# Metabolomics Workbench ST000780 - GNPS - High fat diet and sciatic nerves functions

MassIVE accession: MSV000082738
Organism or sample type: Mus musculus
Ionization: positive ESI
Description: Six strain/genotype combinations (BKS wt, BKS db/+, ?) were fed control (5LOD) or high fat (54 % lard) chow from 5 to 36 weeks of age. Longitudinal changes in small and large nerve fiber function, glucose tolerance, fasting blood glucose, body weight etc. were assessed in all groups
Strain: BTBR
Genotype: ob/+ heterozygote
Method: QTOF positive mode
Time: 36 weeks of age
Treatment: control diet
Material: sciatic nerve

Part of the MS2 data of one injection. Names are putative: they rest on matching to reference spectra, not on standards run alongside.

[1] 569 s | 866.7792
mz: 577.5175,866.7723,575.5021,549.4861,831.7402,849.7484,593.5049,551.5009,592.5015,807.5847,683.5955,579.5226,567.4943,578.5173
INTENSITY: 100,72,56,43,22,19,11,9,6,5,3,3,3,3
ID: C53H100O7, [M+NH4]+: TG 50:1;O or an isomer (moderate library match). Class: triacylglycerol.
Annotated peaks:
  m/z 866.7723 precursor
  m/z 831.7402 C53H99O6+
  m/z 577.5175 C37H69O4+
  m/z 549.4861 C35H65O4+

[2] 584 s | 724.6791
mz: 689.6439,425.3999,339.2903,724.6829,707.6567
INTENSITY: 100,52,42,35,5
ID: Ion C45H90NO5+, likely [M+NH4]+ of C45H86O5; structure open. Likely class: Glycerolipids.
Annotated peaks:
  m/z 724.6829 precursor
  m/z 707.6567 C45H87O5+
  m/z 689.6439 C45H85O4+
  m/z 425.3999 C27H53O3+
  m/z 339.2903 C21H39O3+

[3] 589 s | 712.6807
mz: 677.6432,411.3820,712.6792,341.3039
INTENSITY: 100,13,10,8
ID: Ion C44H90NO5+, likely [M+NH4]+ of C44H86O5; structure open. Likely class: Glycerolipids.
Annotated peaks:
  m/z 712.6792 precursor
  m/z 677.6432 C44H85O4+
  m/z 411.3820 C26H51O3+
  m/z 341.3039 C21H41O3+

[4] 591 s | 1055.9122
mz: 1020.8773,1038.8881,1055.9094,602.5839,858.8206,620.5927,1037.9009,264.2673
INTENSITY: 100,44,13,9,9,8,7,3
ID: Ion C62H123N2O10+, likely [M+NH4]+ of C62H119NO10; structure open.
Possible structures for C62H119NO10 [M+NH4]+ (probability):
  CCCCCCCCCCCCCC=CC(O)C(COC1OC(CO)C(O)C(O)C1OC(=O)CCCCCCCCCCCCCCC)NC(=O)C(O)CCCCCCCCCCCCCCCCCCCC, p=0.22
  CCCCCCCCCCCCCC=CC(O)C(COC1OC(CO)C(O)C(O)C1O)NC(=O)CCCCCCCCCCCCCCCCCCCCCOC(=O)CCCCCCCCCCCCCCC (in silico), p=0.15
  CCCCCCCCCC=CC(O)C(COC1OC(CO)C(O)C(O)C1O)NC(=O)CCCCCCCCCCCCCCCCCCCCCCCCCOC(=O)CCCCCCCCCCCCCCC, p=0.04
  not listed, p=0.59
Annotated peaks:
  m/z 1055.9094 precursor
  m/z 1038.8881 C62H120NO10+
  m/z 1037.9009 C62H121N2O9+
  m/z 1020.8773 C62H118NO9+
  m/z 602.5839 C40H76NO2+

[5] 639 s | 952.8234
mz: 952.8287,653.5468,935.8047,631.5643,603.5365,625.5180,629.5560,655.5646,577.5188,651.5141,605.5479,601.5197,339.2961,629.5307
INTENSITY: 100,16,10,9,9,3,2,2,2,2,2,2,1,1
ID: Ion C61H110NO6+, likely [M+NH4]+ of C61H106O6; structure open. Likely class: Glycerolipids.
Annotated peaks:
  m/z 952.8287 precursor
  m/z 935.8047 C61H107O6+
  m/z 655.5646 C43H75O4+
  m/z 653.5468 C43H73O4+
  m/z 631.5643 C41H75O4+
  m/z 625.5180 C41H69O4+
  m/z 605.5479 C39H73O4+
  m/z 603.5365 C39H71O4+
  m/z 601.5197 C39H69O4+
  m/z 577.5188 C37H69O4+

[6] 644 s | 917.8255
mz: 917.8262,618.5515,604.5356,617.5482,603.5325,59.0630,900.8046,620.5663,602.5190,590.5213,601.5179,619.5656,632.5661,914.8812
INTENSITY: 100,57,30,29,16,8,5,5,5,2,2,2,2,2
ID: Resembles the [M+NH4]+ spectrum of TG 53:3 (m/z 888.8015); the precursor differs by +CH3N. Formula C57H105NO6, [M+NH4]+. Treat the relationship as a lead only.

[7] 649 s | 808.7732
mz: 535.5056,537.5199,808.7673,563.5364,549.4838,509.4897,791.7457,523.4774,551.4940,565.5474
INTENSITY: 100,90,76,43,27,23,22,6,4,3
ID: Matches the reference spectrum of TG O-48:1: C51H98O5, ion [M+NH4]+. Compound class: ether triacylglycerol.
Annotated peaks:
  m/z 808.7673 precursor
  m/z 563.5364 C37H71O3+
  m/z 535.5056 C35H67O3+
  m/z 509.4897 C33H65O3+

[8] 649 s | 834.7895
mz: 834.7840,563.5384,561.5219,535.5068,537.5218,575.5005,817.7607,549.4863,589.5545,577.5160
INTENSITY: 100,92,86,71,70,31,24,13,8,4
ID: Tentative: TG O-50:2 (C53H100O5, [M+NH4]+). (ether triacylglycerol).
Annotated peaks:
  m/z 834.7840 precursor
  m/z 817.7607 C53H101O5+
  m/z 589.5545 C39H73O3+
  m/z 563.5384 C37H71O3+
  m/z 561.5219 C37H69O3+
  m/z 549.4863 C35H65O4+
  m/z 537.5218 C35H69O3+
  m/z 535.5068 C35H67O3+

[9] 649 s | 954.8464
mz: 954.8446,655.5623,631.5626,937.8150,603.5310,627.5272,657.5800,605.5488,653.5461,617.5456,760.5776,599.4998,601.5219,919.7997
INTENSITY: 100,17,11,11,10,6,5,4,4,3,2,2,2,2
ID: Ion formula C61H112NO6+; adduct and structure open. Likely class: Glycerolipids.
Annotated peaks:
  m/z 954.8446 precursor
  m/z 657.5800 C43H77O4+
  m/z 655.5623 C43H75O4+
  m/z 631.5626 C41H75O4+
  m/z 605.5488 C39H73O4+
  m/z 603.5310 C39H71O4+
  m/z 601.5219 C39H69O4+
  m/z 599.4998 C39H67O4+

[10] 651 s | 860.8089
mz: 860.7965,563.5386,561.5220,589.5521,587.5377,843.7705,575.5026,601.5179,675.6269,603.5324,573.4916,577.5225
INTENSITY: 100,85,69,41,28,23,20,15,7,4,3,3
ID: Ion formula C55H106NO5+; adduct and structure open. Likely class: Glycerolipids.
Annotated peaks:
  m/z 675.6269 C44H83O4+
  m/z 603.5324 C39H71O4+
  m/z 589.5521 C39H73O3+
  m/z 587.5377 C39H71O3+
  m/z 575.5026 C37H67O4+
  m/z 563.5386 C37H71O3+
  m/z 561.5220 C37H69O3+

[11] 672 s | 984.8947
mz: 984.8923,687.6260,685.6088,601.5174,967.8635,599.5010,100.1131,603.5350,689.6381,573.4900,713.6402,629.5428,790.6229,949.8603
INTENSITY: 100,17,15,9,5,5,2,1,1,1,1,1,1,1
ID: Ion formula C63H118NO6+; adduct and structure open. Likely class: Glycerolipids.
Annotated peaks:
  m/z 984.8923 precursor
  m/z 967.8635 C63H115O6+
  m/z 713.6402 C47H85O4+
  m/z 687.6260 C45H83O4+
  m/z 685.6088 C45H81O4+
  m/z 603.5350 C39H71O4+
  m/z 601.5174 C39H69O4+
  m/z 599.5010 C39H67O4+
  m/z 573.4900 C37H65O4+

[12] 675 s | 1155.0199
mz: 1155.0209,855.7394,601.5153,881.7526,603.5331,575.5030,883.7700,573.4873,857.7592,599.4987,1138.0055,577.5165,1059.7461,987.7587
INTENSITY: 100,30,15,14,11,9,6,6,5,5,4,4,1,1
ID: Ion formula C73H136NO8+; adduct and structure open. Likely class: Glycerolipids.
Annotated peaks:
  m/z 1155.0209 precursor
  m/z 1138.0055 C73H133O8+
  m/z 883.7700 C57H103O6+
  m/z 881.7526 C56H99NO6+•
  m/z 857.7592 C55H101O6+
  m/z 855.7394 C55H99O6+

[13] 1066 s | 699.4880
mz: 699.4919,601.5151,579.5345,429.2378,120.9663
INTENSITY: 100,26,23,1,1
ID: Ion C37H73NaO8P+, likely [M+Na]+ of C37H73O8P; structure open. Likely class: Glycerophospholipids.
Annotated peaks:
  m/z 699.4919 precursor
  m/z 601.5151 C37H70NaO4+
  m/z 579.5345 C35H72NaO4+
  m/z 429.2378 C20H39NaO6P+
